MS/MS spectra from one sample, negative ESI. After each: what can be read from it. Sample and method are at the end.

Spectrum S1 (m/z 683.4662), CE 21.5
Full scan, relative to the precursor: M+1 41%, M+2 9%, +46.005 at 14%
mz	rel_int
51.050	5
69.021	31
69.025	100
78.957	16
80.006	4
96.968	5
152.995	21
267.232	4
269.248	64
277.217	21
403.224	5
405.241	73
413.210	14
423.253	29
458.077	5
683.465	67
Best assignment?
Lipid: PA 17:0_18:3 (C38H69O8P, [M-H]-). Double-bond positions are not determined. RT 12.5 min.
Fragment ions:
  m/z 152.995 C3H6O5P-
  m/z 267.232 C17H31O2-
  m/z 269.248 C17H33O2-
  m/z 277.217 C18H29O2-
  m/z 405.241 C20H38O6P-
  m/z 413.210 C21H34O6P-
  m/z 683.465 C38H68O8P- (precursor)

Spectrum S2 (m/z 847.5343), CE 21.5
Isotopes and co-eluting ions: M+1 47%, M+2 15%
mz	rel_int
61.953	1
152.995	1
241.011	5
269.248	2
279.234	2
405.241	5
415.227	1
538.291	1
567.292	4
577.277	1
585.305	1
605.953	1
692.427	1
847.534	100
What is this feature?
Head-group and chain ions give phosphatidylinositol: PI 17:0_18:2, C44H81O13P, [M-H]-. RT 12.6 min.
Fragment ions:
  m/z 152.995 C3H6O5P-
  m/z 241.011 C6H10O8P-
  m/z 269.248 C17H33O2-
  m/z 279.234 C18H31O2-
  m/z 405.241 C20H38O6P-
  m/z 415.227 C28H31O3-
  m/z 567.292 C26H48O11P-
  m/z 577.277 C27H46O11P-
  m/z 585.305 C26H50O12P-
  m/z 692.427 C35H65O11P-•
  m/z 847.534 C44H80O13P- (precursor)

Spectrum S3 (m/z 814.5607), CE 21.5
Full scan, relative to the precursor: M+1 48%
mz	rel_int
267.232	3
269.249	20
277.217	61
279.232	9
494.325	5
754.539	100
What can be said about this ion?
[M+HCOO]- of PC 17:0_18:3, C43H80NO8P (rule-based lipid annotation). RT 12.6 min.
Fragment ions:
  m/z 269.249 C17H33O2-
  m/z 277.217 C18H29O2-
  m/z 279.232 C18H31O2-
  m/z 494.325 C24H49NO7P-
  m/z 754.539 C42H77NO8P-

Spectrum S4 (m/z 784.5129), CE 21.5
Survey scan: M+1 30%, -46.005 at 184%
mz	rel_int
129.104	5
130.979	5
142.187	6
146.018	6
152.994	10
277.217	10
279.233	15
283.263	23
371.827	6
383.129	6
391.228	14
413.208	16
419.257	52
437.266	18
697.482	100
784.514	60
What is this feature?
PS 18:0_18:3, C42H76NO10P, [M-H]-; phosphatidylserine by its class-specific fragments. RT 12.6 min.
Fragment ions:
  m/z 277.217 C18H29O2-
  m/z 279.233 C18H31O2-
  m/z 283.263 C18H35O2-
  m/z 391.228 C26H31O3-
  m/z 413.208 C21H34O6P-
  m/z 419.257 C21H40O6P-
  m/z 437.266 C21H42O7P-
  m/z 697.482 C39H70O8P-
  m/z 784.514 C42H75NO10P- (precursor)

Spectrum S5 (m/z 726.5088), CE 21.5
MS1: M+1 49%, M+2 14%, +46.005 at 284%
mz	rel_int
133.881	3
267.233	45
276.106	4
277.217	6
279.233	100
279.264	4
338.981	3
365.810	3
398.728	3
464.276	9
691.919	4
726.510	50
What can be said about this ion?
C40H73NO8P-; most likely C40H74NO8P as [M-H]-. No structure assigned. Confidence 0.98. RT 12.6 min.
Fragment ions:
  m/z 267.233 C17H31O2-
  m/z 277.217 C18H29O2-
  m/z 279.233 C18H31O2-
  m/z 726.510 C40H73NO8P- (precursor)

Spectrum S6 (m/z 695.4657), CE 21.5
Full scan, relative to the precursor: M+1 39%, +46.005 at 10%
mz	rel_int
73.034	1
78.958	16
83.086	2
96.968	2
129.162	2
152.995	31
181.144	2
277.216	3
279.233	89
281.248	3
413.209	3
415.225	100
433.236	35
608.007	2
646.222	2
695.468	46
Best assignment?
PA 18:2_18:2, C39H69O8P, [M-H]-; phosphatidic acid by its class-specific fragments. RT 12.7 min.
Fragment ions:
  m/z 279.233 C18H31O2-
  m/z 415.225 C21H36O6P-
  m/z 433.236 C21H38O7P-
  m/z 695.468 C39H68O8P- (precursor)

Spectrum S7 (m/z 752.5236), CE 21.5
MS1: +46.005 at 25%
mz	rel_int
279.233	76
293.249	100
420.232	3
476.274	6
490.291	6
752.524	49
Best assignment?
C42H75NO8P-; most likely C42H76NO8P as [M-H]-. No structure assigned. Likely class: Glycerophospholipids. Confidence 1.00. RT 12.7 min.
Fragment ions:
  m/z 279.233 C18H31O2-
  m/z 293.249 C19H33O2-
  m/z 752.524 C42H75NO8P- (precursor)

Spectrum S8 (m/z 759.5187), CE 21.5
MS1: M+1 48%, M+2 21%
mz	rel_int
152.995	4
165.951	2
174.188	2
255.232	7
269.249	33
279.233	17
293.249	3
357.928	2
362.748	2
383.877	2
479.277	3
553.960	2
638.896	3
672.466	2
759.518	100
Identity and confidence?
Fragments are those of a phosphatidylglycerol (or its isomer BMP). Mass fits PG 17:0_18:2, C41H77O10P, as [M-H]-. RT 12.7 min.
Fragment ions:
  m/z 255.232 C16H31O2-
  m/z 269.249 C17H33O2-
  m/z 279.233 C18H31O2-
  m/z 293.249 C19H33O2-
  m/z 479.277 C23H44O8P-
  m/z 759.518 C41H76O10P- (precursor)

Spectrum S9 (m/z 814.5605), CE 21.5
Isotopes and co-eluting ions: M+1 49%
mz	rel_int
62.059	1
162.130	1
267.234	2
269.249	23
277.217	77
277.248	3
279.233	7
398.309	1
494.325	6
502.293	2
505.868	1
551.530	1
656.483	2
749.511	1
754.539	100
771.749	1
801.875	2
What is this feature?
phosphatidylcholine; PC 17:0_18:3; C43H80NO8P; [M+HCOO]-. RT 12.7 min.
Fragment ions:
  m/z 269.249 C17H33O2-
  m/z 277.217 C18H29O2-
  m/z 279.233 C18H31O2-
  m/z 494.325 C24H49NO7P-
  m/z 754.539 C42H77NO8P-

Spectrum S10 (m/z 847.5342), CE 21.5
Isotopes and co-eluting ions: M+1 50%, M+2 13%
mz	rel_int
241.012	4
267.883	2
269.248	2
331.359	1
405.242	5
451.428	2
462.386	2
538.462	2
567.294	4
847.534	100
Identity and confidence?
C44H80O13P-; most likely C44H81O13P as [M-H]-. No structure assigned. Likely class: Glycerophospholipids. Confidence 0.97. RT 12.7 min.
Fragment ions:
  m/z 241.012 C6H10O8P-
  m/z 269.248 C17H33O2-
  m/z 405.242 C20H38O6P-
  m/z 462.386 C33H50O-•
  m/z 567.294 C26H48O11P-
  m/z 847.534 C44H80O13P- (precursor)

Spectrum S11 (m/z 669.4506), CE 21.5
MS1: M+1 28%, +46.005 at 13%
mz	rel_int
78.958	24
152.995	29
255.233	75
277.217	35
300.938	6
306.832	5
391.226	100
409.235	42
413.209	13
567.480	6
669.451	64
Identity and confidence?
Head-group and chain ions give phosphatidic acid: PA 16:0_18:3, C37H67O8P, [M-H]-. RT 12.8 min.
Fragment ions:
  m/z 152.995 C3H6O5P-
  m/z 255.233 C16H31O2-
  m/z 277.217 C18H29O2-
  m/z 391.226 C19H36O6P-
  m/z 409.235 C19H38O7P-
  m/z 413.209 C21H34O6P-
  m/z 669.451 C37H66O8P- (precursor)

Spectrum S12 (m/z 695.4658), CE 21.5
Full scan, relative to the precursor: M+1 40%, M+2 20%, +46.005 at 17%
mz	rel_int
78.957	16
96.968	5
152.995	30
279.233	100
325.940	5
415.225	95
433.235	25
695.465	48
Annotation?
PA 18:2_18:2, C39H69O8P, [M-H]-; phosphatidic acid by its class-specific fragments. RT 12.8 min.
Fragment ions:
  m/z 152.995 C3H6O5P-
  m/z 279.233 C18H31O2-
  m/z 415.225 C21H36O6P-
  m/z 433.235 C21H38O7P-
  m/z 695.465 C39H68O8P- (precursor)

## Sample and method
Organism: Solanum lycopersicum
Instrument: Thermo Q Exactive Plus Orbitrap
Preparation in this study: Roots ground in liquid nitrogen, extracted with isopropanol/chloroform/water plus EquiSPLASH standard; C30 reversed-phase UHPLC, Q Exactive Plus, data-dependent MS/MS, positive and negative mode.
This injection: material: roots; method: C30 reversed phase, negative mode; treatment: hypoxia (48 h waterlogging); strain: Moneymaker; extract: isopropanol/chloroform/methanol lipid extraction
Project: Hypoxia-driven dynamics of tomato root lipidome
